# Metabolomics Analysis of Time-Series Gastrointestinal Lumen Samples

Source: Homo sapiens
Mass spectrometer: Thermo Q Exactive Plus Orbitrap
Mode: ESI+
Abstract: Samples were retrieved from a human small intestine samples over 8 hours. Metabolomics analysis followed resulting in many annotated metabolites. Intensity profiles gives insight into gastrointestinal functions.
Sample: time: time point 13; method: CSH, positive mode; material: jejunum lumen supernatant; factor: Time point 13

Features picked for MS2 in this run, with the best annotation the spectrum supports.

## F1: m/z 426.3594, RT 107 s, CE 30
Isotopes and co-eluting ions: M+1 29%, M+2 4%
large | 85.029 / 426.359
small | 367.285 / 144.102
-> Ion formula C25H48NO4+; adduct and structure open.
Peak assignments: m/z 85.029 C4H5O2+; m/z 367.285 C22H39O4+ (C3H9N lost); m/z 426.359 precursor

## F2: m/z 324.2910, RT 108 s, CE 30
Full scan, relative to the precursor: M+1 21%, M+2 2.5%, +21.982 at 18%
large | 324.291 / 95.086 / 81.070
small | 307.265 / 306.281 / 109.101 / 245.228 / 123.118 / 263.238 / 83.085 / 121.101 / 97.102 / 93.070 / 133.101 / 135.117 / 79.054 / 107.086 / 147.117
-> Ion formula C20H38NO2+; adduct and structure open.
Peak assignments: m/z 79.054 C6H7+; m/z 81.070 C6H9+; m/z 83.085 C6H11+; m/z 93.070 C7H9+; m/z 95.086 C7H11+; m/z 97.102 C7H13+; m/z 107.086 C8H11+; m/z 109.101 C8H13+; m/z 121.101 C9H13+; m/z 123.118 C9H15+; m/z 133.101 C10H13+ (C10H25NO2 lost); m/z 135.117 C10H15+ (C10H23NO2 lost); m/z 147.117 C11H15+ (C9H23NO2 lost); m/z 245.228 C18H29+ (C2H9NO2 lost); m/z 263.238 C18H31O+ (C2H7NO lost); m/z 306.281 C20H36NO+ (H2O lost); m/z 307.265 C20H35O2+ (NH3 lost); m/z 324.291 precursor

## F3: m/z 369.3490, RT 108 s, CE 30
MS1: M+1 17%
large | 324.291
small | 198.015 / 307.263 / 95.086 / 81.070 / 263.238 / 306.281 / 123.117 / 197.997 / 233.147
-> Ion formula C22H45N2O2+; adduct and structure open.
Peak assignments: m/z 81.070 C6H9+; m/z 95.086 C7H11+; m/z 324.291 C20H38NO2+ (C2H7N lost)

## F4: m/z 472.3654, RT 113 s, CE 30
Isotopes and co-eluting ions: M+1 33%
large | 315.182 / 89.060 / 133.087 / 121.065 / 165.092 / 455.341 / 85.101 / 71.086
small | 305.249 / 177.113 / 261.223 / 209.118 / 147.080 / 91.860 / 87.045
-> Likely formula C26H46O6 ([M+NH4]+, ion C26H50NO6+).
Possible structures for C26H46O6 [M+NH4]+ (probability): CCCCCCCC(C)(C)c1ccc(OCCOCCOCCOCCOCCO)cc1 (in silico), p=0.07; CCCCCCCCCCc1ccc(OCCOCCOCCOCCOCCO)cc1 (in silico), p=0.06; not listed, p=0.87
Peak assignments: m/z 71.086 C5H11+; m/z 85.101 C6H13+; m/z 121.065 C8H9O+; m/z 147.080 C10H11O+; m/z 165.092 C10H13O2+; m/z 209.118 C12H17O3+; m/z 315.182 C16H27O6+ (C10H23N lost)

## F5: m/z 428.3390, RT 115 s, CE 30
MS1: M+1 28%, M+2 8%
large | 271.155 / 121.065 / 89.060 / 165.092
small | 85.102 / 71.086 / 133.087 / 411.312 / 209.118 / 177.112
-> Likely formula C24H42O5 ([M+NH4]+, ion C24H46NO5+).
Peak assignments: m/z 71.086 C5H11+; m/z 85.102 C6H13+; m/z 121.065 C8H9O+; m/z 165.092 C10H13O2+; m/z 209.118 C12H17O3+; m/z 271.155 C14H23O5+ (C10H23N lost); m/z 411.312 C24H43O5+ (NH3 lost)

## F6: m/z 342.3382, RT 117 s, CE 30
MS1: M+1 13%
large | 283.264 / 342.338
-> Ion formula C21H44NO2+; adduct and structure open.
Peak assignments: m/z 283.264 C18H35O2+ (C3H9N lost); m/z 342.338 precursor

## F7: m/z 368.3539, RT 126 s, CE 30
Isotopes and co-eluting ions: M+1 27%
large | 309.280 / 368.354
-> Ion formula C23H46NO2+; adduct and structure open.
Peak assignments: m/z 309.280 C20H37O2+ (C3H9N lost); m/z 368.354 precursor

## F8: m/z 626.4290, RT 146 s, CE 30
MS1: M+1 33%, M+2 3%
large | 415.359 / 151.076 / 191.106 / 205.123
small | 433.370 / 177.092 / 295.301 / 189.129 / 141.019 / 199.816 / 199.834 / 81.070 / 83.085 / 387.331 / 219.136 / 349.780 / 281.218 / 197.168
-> Likely formula C34H56O9 ([M+NH4]+, ion C34H60NO9+).
Peak assignments: m/z 81.070 C6H9+; m/z 83.085 C6H11+; m/z 141.019 C6H5O4+; m/z 151.076 C9H11O2+; m/z 177.092 C11H13O2+; m/z 189.129 C13H17O+; m/z 205.123 C13H17O2+; m/z 295.301 C20H39O+; m/z 415.359 C28H47O2+; m/z 433.370 C28H49O3+ (C6H11NO6 lost)

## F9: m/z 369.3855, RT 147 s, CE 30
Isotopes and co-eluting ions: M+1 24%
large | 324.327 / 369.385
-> Likely formula C23H48N2O ([M+H]+, ion C23H49N2O+).
Possible structures for C23H48N2O [M+H]+ (probability): Stearamidopropyl dimethylamine, CCCCCCCCCCCCCCCCCC(=O)NCCCN(C)C, p=0.18; N-[3-(dimethylamino)propyl]-16-methylheptadecanamide, CC(C)CCCCCCCCCCCCCCC(=O)NCCCN(C)C, p=0.09; not listed, p=0.73
Peak assignments: m/z 324.327 C21H42NO+ (C2H7N lost); m/z 369.385 precursor

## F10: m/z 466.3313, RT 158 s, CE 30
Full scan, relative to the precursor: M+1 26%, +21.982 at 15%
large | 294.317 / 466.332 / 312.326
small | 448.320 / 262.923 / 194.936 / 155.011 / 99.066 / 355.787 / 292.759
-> Likely formula C23H48NO6P ([M+H]+, ion C23H49NO6P+). Likely class: Glycerophospholipids.
Peak assignments: m/z 155.011 C3H8O5P+; m/z 294.317 C20H40N+ (C3H9O6P lost); m/z 312.326 C20H42NO+ (C3H7O5P lost); m/z 448.320 C23H47NO5P+ (H2O lost); m/z 466.332 precursor

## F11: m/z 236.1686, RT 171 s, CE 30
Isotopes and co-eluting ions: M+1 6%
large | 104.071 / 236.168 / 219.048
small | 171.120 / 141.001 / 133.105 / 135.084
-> No annotation.

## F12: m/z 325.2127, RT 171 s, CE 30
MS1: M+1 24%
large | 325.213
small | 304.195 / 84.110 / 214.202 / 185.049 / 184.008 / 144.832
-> Not annotated.

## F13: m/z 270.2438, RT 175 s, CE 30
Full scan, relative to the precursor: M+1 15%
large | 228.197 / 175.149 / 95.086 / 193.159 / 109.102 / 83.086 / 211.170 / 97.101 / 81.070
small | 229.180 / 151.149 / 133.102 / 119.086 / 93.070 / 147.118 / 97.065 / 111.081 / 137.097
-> Ion formula C16H32NO2+; adduct and structure open.
Peak assignments: m/z 81.070 C6H9+ (C10H23NO2 lost); m/z 83.086 C6H11+ (C10H21NO2 lost); m/z 93.070 C7H9+ (C9H23NO2 lost); m/z 95.086 C7H11+ (C9H21NO2 lost); m/z 97.065 C6H9O+ (C10H23NO lost); m/z 97.101 C7H13+ (C9H19NO2 lost); m/z 109.102 C8H13+ (C8H19NO2 lost); m/z 111.081 C7H11O+ (C9H21NO lost); m/z 119.086 C9H11+ (C7H21NO2 lost); m/z 133.102 C10H13+ (C6H19NO2 lost); m/z 137.097 C9H13O+ (C7H19NO lost); m/z 147.118 C11H15+ (C5H17NO2 lost); m/z 151.149 C11H19+ (C5H13NO2 lost); m/z 175.149 C13H19+ (C3H13NO2 lost); m/z 193.159 C13H21O+ (C3H11NO lost); m/z 211.170 C13H23O2+ (C3H9N lost); m/z 228.197 C13H26NO2+ (C3H6 lost)

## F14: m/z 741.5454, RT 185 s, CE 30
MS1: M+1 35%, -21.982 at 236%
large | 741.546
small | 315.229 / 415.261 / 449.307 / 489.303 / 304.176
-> Unknown.

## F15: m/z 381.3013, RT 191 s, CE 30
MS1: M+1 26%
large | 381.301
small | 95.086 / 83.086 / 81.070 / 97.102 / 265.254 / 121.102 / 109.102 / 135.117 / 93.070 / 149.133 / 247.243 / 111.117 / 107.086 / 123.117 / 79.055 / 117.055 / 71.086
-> Ion formula C23H41O4+; adduct and structure open. Likely class: Glycerolipids.
Peak assignments: m/z 71.086 C5H11+; m/z 79.055 C6H7+; m/z 81.070 C6H9+; m/z 83.086 C6H11+; m/z 93.070 C7H9+; m/z 95.086 C7H11+; m/z 97.102 C7H13+; m/z 107.086 C8H11+; m/z 109.102 C8H13+; m/z 111.117 C8H15+; m/z 117.055 C5H9O3+; m/z 121.102 C9H13+; m/z 123.117 C9H15+; m/z 135.117 C10H15+; m/z 149.133 C11H17+; m/z 247.243 C18H31+ (C5H10O4 lost); m/z 265.254 C18H33O+ (C5H8O3 lost); m/z 381.301 precursor

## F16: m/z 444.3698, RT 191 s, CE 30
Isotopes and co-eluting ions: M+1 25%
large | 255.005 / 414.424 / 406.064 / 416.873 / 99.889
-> Unassigned.

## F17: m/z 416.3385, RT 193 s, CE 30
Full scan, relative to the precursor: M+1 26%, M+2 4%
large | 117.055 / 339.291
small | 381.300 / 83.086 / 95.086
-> Ion formula C23H46NO5+; adduct and structure open. Likely class: Glycerolipids.
Peak assignments: m/z 117.055 C5H9O3+; m/z 339.291 C21H39O3+ (C2H7NO2 lost)

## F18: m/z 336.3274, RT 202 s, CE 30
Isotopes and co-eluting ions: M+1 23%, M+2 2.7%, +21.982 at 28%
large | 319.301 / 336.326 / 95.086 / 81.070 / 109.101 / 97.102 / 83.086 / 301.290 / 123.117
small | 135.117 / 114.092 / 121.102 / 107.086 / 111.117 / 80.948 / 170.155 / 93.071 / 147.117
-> Likely formula C22H41NO ([M+H]+, ion C22H42NO+).
Peak assignments: m/z 81.070 C6H9+; m/z 83.086 C6H11+; m/z 93.071 C7H9+; m/z 95.086 C7H11+; m/z 97.102 C7H13+; m/z 107.086 C8H11+; m/z 109.101 C8H13+; m/z 111.117 C8H15+; m/z 114.092 C6H12NO+; m/z 121.102 C9H13+; m/z 123.117 C9H15+; m/z 135.117 C10H15+; m/z 147.117 C11H15+ (C11H27NO lost); m/z 170.155 C10H20NO+ (C12H22 lost); m/z 301.290 C22H37+ (H2O + NH3 lost); m/z 319.301 C22H39O+ (NH3 lost); m/z 336.326 precursor

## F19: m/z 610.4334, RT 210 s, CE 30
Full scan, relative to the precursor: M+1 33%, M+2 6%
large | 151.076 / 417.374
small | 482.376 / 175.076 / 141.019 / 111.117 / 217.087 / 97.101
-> Ion formula C34H60NO8+; adduct and structure open.
Peak assignments: m/z 111.117 C8H15+; m/z 141.019 C6H5O4+; m/z 151.076 C9H11O2+; m/z 175.076 C11H11O2+; m/z 417.374 C28H49O2+ (C6H11NO6 lost)

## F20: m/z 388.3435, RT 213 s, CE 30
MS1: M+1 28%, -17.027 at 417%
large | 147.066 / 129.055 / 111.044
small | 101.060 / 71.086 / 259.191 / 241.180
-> Ion formula C22H46NO4+; adduct and structure open.
Peak assignments: m/z 71.086 C5H11+; m/z 101.060 C5H9O2+; m/z 111.044 C6H7O2+; m/z 129.055 C6H9O3+; m/z 147.066 C6H11O4+; m/z 259.191 C14H27O4+ (C8H19N lost)
